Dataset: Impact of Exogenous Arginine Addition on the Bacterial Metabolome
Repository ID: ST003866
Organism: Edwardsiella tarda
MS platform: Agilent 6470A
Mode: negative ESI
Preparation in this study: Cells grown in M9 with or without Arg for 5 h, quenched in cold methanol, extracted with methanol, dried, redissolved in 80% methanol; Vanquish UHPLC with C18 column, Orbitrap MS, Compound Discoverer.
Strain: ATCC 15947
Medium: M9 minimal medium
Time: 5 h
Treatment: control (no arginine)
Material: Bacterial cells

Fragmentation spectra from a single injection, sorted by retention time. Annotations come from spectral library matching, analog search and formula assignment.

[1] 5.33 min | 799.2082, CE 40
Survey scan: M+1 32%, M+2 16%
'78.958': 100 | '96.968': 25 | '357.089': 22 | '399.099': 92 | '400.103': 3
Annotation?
Ion formula C26H49N4O16P2S2-; adduct and structure open. Another ion of the same compound would help confirm this.
Fragment ions: 78.958 = O3P-; 96.968 = H2O4P-

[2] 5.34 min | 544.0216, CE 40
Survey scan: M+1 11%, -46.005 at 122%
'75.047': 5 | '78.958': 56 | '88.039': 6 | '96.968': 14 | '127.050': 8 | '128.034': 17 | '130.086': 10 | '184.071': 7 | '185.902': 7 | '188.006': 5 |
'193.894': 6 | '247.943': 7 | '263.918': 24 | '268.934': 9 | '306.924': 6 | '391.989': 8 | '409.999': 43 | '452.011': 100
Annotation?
Formula only (level 4): ion C11H20N3O18P2-; adduct uncertain.
Fragment ions: 78.958 = O3P-; 96.968 = H2O4P-; 127.050 = C5H7N2O2-; 128.034 = C5H6NO3-; 130.086 = C6H12NO2-; 184.071 = C7H10N3O3-; 247.943 = C2H3NO11P-; 268.934 = C4H3N2O8P2-; 306.924 = C4H5O12P2-; 391.989 = C7H12N3O12P2- (loss of C4H8O6); 409.999 = C7H14N3O13P2- (loss of C4H6O5); 452.011 = C9H16N3O14P2- (loss of C2H4O4)

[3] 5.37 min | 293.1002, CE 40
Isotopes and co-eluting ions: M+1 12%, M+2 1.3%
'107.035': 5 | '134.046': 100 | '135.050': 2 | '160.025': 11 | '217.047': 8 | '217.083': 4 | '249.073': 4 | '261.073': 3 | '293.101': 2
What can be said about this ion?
C11H13N6O4-; most likely C11H14N6O4 as [M-H]-. No structure assigned.
Fragment ions: 134.046 = C5H4N5- (loss of C6H9NO4); 217.047 = C8H5N6O2- (loss of C3H8O2); 217.083 = C9H9N6O- (loss of C2H4O3); 249.073 = C9H9N6O3- (loss of C2H4O); 293.101 = C11H13N6O4- (precursor)
Candidates for C11H14N6O4 [M-H]-, with the chance of each: COC(=O)C(NC(=O)Nc1ncnc2nc[nH]c12)C(C)O (in silico), p=0.22; something else, p=0.78

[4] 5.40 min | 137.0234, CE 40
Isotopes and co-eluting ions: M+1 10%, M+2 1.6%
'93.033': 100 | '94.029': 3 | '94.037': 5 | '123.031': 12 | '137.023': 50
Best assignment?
C7H5O3-; most likely C7H6O3 as [M-H]-. No structure assigned.
Fragment ions: 93.033 = C6H5O- (loss of CO2); 137.023 = C7H5O3- (precursor)
Candidates for C7H6O3 [M-H]-, with the chance of each: 4-Hydroxybenzoic acid, O=C(O)c1ccc(O)cc1, p=0.48; Salicylic acid, O=C(O)c1ccccc1O, p=0.15; 3-oxocyclohexa-1,4-diene-1-carboxylic acid, O=C1C=CCC(C(=O)O)=C1, p=0.03; something else, p=0.34

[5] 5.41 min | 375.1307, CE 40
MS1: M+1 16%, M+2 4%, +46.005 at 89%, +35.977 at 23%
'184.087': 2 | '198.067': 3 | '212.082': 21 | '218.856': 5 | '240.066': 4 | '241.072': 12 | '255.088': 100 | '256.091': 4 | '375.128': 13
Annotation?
[M-H]- of Riboflavin (C17H20N4O6); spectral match. Cc1cc2nc3c(=O)[nH]c(=O)nc-3n(CC(O)C(O)C(O)CO)c2cc1C.
Fragment ions: 184.087 = C11H10N3- (loss of C6H9NO6); 212.082 = C12H10N3O- (loss of C5H9NO5); 240.066 = C14H10NO3- (loss of C3H9N3O3); 241.072 = C12H9N4O2- (loss of C5H10O4); 375.128 = C17H19N4O6- (precursor)

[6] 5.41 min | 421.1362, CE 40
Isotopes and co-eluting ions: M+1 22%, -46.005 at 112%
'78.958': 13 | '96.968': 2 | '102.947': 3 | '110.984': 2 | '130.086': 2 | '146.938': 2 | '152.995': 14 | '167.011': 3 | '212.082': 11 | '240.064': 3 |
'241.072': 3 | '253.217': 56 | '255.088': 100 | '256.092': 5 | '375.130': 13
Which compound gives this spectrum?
Ion formula C18H21N4O8-; adduct and structure open.
Fragment ions: 212.082 = C12H10N3O-; 375.130 = C17H19N4O6- (loss of CH2O2)

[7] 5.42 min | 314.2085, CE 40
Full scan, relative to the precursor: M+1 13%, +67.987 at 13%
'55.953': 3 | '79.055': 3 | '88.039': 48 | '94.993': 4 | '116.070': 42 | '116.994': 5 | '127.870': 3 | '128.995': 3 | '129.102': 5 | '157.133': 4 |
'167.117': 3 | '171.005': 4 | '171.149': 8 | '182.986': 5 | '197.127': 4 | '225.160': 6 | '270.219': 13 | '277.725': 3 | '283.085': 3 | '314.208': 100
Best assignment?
C15H28N3O4-; most likely C15H29N3O4 as [M-H]-. No structure assigned.
Fragment ions: 79.055 = C6H7-; 88.039 = C3H6NO2-; 116.070 = C5H10NO2- (loss of C10H18N2O2); 116.994 = C2HN2O4- (loss of C13H27N); 129.102 = C6H13N2O- (loss of C9H15NO3); 157.133 = C8H17N2O- (loss of C7H11NO3); 167.117 = C9H15N2O- (loss of C6H13NO3); 171.149 = C9H19N2O- (loss of C6H9NO3); 197.127 = C10H17N2O2- (loss of C5H11NO2); 225.160 = C12H21N2O2- (loss of C3H7NO2); 270.219 = C14H28N3O2- (loss of CO2); 314.208 = C15H28N3O4- (precursor)
Candidates for C15H29N3O4 [M-H]-, with the chance of each: CC(C)C(N)C(=O)NC(C(=O)NC(C(=O)O)C(C)C)C(C)C, p=0.48; something else, p=0.52

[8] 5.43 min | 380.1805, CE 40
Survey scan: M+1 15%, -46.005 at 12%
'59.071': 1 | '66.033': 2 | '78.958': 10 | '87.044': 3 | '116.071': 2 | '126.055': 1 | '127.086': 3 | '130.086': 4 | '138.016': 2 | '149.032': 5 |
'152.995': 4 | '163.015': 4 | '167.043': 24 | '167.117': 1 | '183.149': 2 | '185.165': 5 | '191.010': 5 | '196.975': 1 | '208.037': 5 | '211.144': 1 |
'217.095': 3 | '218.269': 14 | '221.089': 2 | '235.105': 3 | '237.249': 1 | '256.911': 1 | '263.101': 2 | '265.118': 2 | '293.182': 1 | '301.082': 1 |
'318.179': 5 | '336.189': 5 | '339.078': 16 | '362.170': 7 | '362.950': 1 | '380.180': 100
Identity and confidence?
Ion formula C16H27N3NaO6-; adduct and structure open. Another ion of the same compound would help confirm this.
Fragment ions: 87.044 = C4H7O2-; 116.071 = C5H10NO2-; 126.055 = C6H8NO2-; 127.086 = C6H11N2O-; 130.086 = C6H12NO2-; 138.016 = C4H5NNaO3-; 149.032 = C5H6N2NaO2-; 167.043 = C5H8N2NaO3-; 167.117 = C9H15N2O-; 183.149 = C10H19N2O- (loss of C6H8NNaO5); 185.165 = C10H21N2O- (loss of C6H6NNaO5); 217.095 = C10H14N2NaO2- (loss of C6H13NO4); 221.089 = C9H14N2NaO3- (loss of C7H13NO3); 235.105 = C10H16N2NaO3- (loss of C6H11NO3); 263.101 = C13H15N2O4- (loss of C3H12NNaO2); 265.118 = C13H17N2O4- (loss of C3H10NNaO2); 293.182 = C14H26N2NaO3- (loss of C2HNO3); 318.179 = C15H25N3NaO3- (loss of CH2O3); 336.189 = C15H27N3NaO4- (loss of CO2); 380.180 = C16H27N3NaO6- (precursor)
